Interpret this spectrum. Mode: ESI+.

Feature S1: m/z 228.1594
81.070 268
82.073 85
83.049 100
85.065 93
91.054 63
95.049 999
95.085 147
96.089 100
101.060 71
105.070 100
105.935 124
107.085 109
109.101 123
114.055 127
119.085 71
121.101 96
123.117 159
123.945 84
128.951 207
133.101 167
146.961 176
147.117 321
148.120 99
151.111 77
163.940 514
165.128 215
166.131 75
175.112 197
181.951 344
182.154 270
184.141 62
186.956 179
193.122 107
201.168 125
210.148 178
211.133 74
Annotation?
Composition C12H22NO3+; not identified further. Eluted at 512 s.
Peak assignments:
  81.070 = C6H9+
  83.049 = C5H7O+
  85.065 = C5H9O+
  91.054 = C7H7+
  95.049 = C6H7O+
  95.085 = C7H11+
  101.060 = C5H9O2+
  105.070 = C8H9+
  107.085 = C8H11+
  109.101 = C8H13+
  119.085 = C9H11+
  121.101 = C9H13+
  123.117 = C9H15+
  133.101 = C10H13+
  147.117 = C11H15+
  151.111 = C10H15O+
  165.128 = C11H17O+
  175.112 = C12H15O+
  182.154 = C11H20NO+
  193.122 = C12H17O2+
  210.148 = C12H20NO2+
  211.133 = C12H19O3+
